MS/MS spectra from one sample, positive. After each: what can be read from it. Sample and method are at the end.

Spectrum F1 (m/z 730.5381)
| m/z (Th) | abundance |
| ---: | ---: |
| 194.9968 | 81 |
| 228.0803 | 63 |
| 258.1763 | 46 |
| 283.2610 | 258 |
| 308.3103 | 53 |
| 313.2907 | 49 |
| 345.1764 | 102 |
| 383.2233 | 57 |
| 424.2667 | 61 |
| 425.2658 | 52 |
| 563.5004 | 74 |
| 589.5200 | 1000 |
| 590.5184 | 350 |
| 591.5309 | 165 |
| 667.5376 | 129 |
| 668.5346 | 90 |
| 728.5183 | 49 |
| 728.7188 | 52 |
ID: PE 35:2, C40H76NO8P, [M+H]+; phosphatidylethanolamine by its class-specific fragments. Retention time: 634 s.
Peaks: m/z 589.5200 C38H69O4+ | m/z 563.5004 C36H67O4+ | m/z 425.2658 C20H42O7P+ | m/z 228.0803 C17H10N+

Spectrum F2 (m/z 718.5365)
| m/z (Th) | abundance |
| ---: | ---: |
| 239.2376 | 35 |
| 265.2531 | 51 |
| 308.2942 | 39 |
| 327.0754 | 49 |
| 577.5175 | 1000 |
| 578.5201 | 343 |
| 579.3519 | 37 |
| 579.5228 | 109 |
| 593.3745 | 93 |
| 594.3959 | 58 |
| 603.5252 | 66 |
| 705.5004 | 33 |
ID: Lipid: PE 34:1 (C39H76NO8P, [M+H]+). Only the total of carbons and double bonds is known. Retention time: 724 s.
Peaks: m/z 577.5175 C37H69O4+ | m/z 265.2531 C18H33O+

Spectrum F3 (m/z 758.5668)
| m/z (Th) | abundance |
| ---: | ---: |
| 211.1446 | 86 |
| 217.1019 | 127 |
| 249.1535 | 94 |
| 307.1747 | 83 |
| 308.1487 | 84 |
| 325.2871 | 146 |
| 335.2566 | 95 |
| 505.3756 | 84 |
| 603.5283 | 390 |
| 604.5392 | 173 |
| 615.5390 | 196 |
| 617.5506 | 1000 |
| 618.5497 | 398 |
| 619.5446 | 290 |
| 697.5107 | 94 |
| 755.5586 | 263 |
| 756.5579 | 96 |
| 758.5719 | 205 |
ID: Fragments are those of a phosphatidylethanolamine. Mass fits PE 37:2, C42H80NO8P, as [M+H]+. Retention time: 585 s.
Peaks: m/z 758.5719 C42H81NO8P+ (precursor) | m/z 617.5506 C40H73O4+ | m/z 604.5392 C39H72O4+• | m/z 335.2566 C21H35O3+ | m/z 325.2871 C24H37+ | m/z 308.1487 C16H22NO5+ | m/z 217.1019 C17H13+ | m/z 211.1446 C9H24O3P+

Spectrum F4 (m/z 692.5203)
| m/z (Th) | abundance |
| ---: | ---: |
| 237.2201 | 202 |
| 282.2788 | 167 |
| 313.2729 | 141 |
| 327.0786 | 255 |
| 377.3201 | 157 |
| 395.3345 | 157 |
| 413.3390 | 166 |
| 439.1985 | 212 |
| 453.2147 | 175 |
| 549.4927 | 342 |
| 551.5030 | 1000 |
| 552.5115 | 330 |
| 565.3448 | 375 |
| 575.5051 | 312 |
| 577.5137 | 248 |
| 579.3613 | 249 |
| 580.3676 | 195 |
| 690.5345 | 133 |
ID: PE 32:0, C37H74NO8P, [M+H]+; phosphatidylethanolamine by its class-specific fragments. Retention time: 628 s.
Peaks: m/z 551.5030 C35H67O4+ | m/z 377.3201 C28H41+ | m/z 313.2729 C19H37O3+ | m/z 282.2788 C18H36NO+ | m/z 237.2201 C16H29O+

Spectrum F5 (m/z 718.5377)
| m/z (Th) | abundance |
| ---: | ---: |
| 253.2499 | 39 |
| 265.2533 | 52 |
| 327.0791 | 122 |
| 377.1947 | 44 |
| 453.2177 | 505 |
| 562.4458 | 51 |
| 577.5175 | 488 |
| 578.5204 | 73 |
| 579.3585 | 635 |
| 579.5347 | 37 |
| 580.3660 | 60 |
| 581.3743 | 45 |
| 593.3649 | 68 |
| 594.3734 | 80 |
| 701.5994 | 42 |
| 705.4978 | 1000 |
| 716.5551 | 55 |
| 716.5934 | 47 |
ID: phosphatidylethanolamine; PE 34:1; C39H76NO8P; [M+H]+. Retention time: 700 s.
Peaks: m/z 577.5175 C37H69O4+ | m/z 265.2533 C18H33O+

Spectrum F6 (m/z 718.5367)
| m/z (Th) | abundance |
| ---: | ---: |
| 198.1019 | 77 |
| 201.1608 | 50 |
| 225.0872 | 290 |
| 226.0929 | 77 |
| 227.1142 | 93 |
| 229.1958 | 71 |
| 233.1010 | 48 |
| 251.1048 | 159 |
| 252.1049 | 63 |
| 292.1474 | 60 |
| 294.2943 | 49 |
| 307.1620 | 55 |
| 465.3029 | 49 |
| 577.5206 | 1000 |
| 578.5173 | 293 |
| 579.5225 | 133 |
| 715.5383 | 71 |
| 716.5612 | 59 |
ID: Lipid: PE 34:1 (C39H76NO8P, [M+H]+). Sum composition; the individual chains are not resolved. Retention time: 646 s.
Peaks: m/z 577.5206 C37H69O4+ | m/z 251.1048 C10H20O5P+ | m/z 229.1958 C17H25+

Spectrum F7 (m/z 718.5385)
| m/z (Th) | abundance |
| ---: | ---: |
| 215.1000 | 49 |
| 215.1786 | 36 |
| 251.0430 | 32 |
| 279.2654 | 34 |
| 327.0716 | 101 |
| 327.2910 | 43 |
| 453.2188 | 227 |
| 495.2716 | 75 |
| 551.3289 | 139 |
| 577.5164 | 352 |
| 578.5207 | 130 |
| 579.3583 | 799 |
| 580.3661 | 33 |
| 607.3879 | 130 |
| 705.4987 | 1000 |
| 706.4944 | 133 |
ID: PE 34:1, C39H76NO8P, [M+H]+; phosphatidylethanolamine by its class-specific fragments. Retention time: 686 s.
Peaks: m/z 577.5164 C37H69O4+

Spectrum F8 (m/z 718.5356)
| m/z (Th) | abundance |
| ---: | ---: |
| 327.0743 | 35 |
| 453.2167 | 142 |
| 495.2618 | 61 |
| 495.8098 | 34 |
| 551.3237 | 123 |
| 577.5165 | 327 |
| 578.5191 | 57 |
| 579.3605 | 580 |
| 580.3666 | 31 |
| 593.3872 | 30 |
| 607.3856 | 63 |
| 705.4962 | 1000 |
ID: Fragments are those of a phosphatidylethanolamine. Mass fits PE 34:1, C39H76NO8P, as [M+H]+. Retention time: 687 s.
Peaks: m/z 577.5165 C37H69O4+

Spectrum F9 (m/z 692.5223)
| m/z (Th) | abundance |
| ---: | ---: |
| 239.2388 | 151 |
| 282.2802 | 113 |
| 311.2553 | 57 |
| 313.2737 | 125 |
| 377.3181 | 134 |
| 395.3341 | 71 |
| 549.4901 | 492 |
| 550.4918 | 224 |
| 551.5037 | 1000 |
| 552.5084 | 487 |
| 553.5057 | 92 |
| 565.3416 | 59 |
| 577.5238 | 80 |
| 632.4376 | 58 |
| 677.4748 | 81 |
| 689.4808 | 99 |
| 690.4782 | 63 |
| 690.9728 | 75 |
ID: [M+H]+ of PE 32:0, C37H74NO8P (rule-based lipid annotation). Retention time: 590 s.
Peaks: m/z 551.5037 C35H67O4+ | m/z 313.2737 C19H37O3+ | m/z 282.2802 C18H36NO+

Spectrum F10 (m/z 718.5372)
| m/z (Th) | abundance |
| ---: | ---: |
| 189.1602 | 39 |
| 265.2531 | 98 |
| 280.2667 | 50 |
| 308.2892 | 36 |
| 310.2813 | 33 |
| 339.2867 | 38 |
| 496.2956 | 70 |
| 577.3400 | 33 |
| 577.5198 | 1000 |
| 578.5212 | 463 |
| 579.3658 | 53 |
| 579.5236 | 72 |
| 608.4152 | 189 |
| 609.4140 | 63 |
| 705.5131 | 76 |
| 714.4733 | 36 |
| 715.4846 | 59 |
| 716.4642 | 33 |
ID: Fragments are those of a phosphatidylethanolamine. Mass fits PE 34:1, C39H76NO8P, as [M+H]+. Retention time: 656 s.
Peaks: m/z 577.5198 C37H69O4+ | m/z 265.2531 C18H33O+

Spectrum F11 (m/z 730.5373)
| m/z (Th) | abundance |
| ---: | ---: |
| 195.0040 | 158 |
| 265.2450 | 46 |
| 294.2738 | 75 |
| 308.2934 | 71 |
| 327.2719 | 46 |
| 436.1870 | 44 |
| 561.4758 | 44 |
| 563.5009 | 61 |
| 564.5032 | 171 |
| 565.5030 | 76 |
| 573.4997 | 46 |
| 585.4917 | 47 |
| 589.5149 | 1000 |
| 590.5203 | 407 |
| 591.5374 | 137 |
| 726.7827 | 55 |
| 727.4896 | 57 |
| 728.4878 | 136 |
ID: Lipid: PE 35:2 (C40H76NO8P, [M+H]+). Sum composition; the individual chains are not resolved. Retention time: 727 s.
Peaks: m/z 573.4997 C34H70O4P+ | m/z 563.5009 C36H67O4+ | m/z 308.2934 C20H38NO+

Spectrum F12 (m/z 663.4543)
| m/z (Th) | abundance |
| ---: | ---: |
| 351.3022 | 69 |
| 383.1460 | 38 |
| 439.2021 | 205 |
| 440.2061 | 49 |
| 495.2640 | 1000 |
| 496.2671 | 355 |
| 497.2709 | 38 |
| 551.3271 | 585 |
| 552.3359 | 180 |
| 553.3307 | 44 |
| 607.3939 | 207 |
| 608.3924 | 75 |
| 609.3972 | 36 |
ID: Neutral formula C42H63O4P ([M+H]+); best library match Tris(2,4-di-tert-butylphenyl)phosphate, SMILES c1cc(C(C)(C)C)cc(C(C)(C)C)c1OP(=O)(Oc1ccc(C(C)(C)C)cc1C(C)(C)C)Oc1ccc(C(C)(C)C)cc1C(C)(C)C. A positional isomer or stereoisomer could give the same spectrum. (Organic phosphoric acids and derivatives). Retention time: 680 s.
Peaks: m/z 552.3359 C34H49O4P+• | m/z 551.3271 C34H48O4P+ | m/z 495.2640 C30H40O4P+ | m/z 439.2021 C26H32O4P+

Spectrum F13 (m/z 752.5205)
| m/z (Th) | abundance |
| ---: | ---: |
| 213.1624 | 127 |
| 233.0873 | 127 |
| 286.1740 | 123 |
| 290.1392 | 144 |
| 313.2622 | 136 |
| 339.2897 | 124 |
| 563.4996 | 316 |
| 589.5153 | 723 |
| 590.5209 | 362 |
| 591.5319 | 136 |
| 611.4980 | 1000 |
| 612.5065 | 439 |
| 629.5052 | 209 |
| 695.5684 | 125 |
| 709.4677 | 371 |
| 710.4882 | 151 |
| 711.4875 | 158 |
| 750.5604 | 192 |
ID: [M+H]+ of PE 37:5, C42H74NO8P (rule-based lipid annotation). Only the total of carbons and double bonds is known. Retention time: 593 s.
Peaks: m/z 710.4882 C40H71O8P+• | m/z 709.4677 C39H68NO8P+• | m/z 629.5052 C40H70O3P+ | m/z 591.5319 C38H71O4+ | m/z 339.2897 C21H39O3+ | m/z 290.1392 C16H20NO4+

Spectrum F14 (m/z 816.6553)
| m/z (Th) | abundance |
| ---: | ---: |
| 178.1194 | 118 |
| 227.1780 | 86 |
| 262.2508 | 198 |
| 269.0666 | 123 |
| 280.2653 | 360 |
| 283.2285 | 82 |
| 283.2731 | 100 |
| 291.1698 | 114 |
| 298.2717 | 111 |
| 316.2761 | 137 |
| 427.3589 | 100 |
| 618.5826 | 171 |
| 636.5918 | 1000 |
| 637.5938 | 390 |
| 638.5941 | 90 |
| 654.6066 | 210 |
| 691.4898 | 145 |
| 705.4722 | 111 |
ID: Likely formula C46H89NO10 ([M+H]+, ion C46H90NO10+). Likely class: Sphingolipids. (p = 0.93). Retention time: 651 s.
Peaks: m/z 636.5918 C40H78NO4+ | m/z 618.5826 C40H76NO3+ | m/z 316.2761 C22H36O+• | m/z 269.0666 C12H13O7+

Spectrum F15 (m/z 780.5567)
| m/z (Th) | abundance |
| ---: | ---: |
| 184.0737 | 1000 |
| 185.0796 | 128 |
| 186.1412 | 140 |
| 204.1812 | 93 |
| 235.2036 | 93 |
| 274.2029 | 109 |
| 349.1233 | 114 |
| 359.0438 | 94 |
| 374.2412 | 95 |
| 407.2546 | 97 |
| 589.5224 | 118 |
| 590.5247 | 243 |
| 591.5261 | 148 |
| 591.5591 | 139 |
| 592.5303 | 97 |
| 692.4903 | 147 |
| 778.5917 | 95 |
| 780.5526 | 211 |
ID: phosphatidylcholine; PC 36:5; C44H78NO8P; [M+H]+. Retention time: 630 s.
Peaks: m/z 780.5526 C44H79NO8P+ (precursor) | m/z 692.4903 C44H69O4P+• | m/z 592.5303 C37H70NO4+ | m/z 590.5247 C34H73NO4P+ | m/z 589.5224 C41H67NO+• | m/z 407.2546 C20H40O6P+ | m/z 184.0737 C5H15NO4P+

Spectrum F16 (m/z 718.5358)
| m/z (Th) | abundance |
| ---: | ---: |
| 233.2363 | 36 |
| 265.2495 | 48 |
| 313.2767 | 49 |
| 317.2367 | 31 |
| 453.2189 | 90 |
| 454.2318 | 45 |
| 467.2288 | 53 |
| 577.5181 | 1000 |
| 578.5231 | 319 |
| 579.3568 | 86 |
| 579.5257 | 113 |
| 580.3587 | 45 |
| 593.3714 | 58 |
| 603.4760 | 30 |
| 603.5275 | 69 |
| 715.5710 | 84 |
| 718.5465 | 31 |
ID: Lipid: PE 34:1 (C39H76NO8P, [M+H]+). Sum composition; the individual chains are not resolved. Retention time: 723 s.
Peaks: m/z 577.5181 C37H69O4+

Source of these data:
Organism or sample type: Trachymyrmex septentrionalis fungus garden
Mass spectrometer: maXis
Extract: dichloromethane/methanol
Material: fungus garden
Method: C18 reversed phase, ESI, maXis Q-TOF
Dataset: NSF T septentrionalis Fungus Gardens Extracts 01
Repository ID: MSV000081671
